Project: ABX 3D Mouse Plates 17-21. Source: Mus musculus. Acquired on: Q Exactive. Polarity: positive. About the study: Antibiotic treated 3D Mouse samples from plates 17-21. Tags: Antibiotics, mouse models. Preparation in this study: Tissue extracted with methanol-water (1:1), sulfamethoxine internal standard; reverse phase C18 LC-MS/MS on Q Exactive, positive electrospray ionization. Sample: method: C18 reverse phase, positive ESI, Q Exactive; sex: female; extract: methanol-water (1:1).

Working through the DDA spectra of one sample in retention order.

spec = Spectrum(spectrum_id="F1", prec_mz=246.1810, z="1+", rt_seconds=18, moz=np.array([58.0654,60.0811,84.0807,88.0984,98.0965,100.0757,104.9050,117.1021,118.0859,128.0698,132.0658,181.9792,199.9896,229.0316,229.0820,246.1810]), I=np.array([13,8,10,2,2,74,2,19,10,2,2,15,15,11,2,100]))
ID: The ion is C11H24N3O3+. Class: Carboxylic acids and derivatives. Estimated probability 1.00.
Peak formulas, by exact mass: 58.0654 C3H8N+; 60.0811 C3H10N+; 84.0807 C5H10N+; 100.0757 C5H10NO+; 117.1021 C5H13N2O+; 118.0859 C5H12NO2+; 246.1810 precursor
Chance of each structure for C11H24N3O3 [M]+: C[N+](C)(C)CC(=O)NCCCCC(N)C(=O)O 22%; C[N+](C)(C)CC(=O)NC(CCCCN)C(=O)O (in silico) 12%; none of these 66%

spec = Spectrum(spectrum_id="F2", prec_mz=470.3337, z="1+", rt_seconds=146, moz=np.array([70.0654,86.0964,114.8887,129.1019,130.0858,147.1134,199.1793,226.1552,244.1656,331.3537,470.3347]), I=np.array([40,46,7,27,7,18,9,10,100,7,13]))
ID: Likely formula C23H43N5O5 ([M+H]+, ion C23H44N5O5+). Class: Polypeptides. Estimated probability 0.97.
Peak formulas, by exact mass: 70.0654 C4H8N+; 86.0964 C5H12N+; 129.1019 C6H13N2O+; 130.0858 C6H12NO2+; 147.1134 C6H15N2O2+; 226.1552 C11H20N3O2+; 244.1656 C11H22N3O3+; 470.3347 precursor

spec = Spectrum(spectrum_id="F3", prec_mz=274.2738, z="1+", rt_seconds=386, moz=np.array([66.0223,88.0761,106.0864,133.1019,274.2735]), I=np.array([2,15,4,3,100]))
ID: Likely formula C16H35NO2 ([M+H]+, ion C16H36NO2+). Estimated probability 0.97.
Peak formulas, by exact mass: 88.0761 C4H10NO+; 106.0864 C4H12NO2+; 274.2735 precursor
Chance of each structure: Lauryldiethanolamine, CCCCCCCCCCCCN(CCO)CCO as [M+H]+ 44%; Palmitic acid, CCCCCCCCCCCCCCCC(=O)O as [M+NH4]+ 15%; none of these 41%

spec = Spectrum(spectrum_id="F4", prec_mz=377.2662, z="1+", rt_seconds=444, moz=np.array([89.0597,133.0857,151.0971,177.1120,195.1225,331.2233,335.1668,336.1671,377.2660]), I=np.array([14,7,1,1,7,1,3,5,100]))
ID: The ion is C21H38NaO4+. This ion alone may not settle the call. Estimated probability 0.92.
Peak formulas, by exact mass: 151.0971 C6H15O4+; 331.2233 C19H32NaO3+; 377.2660 precursor
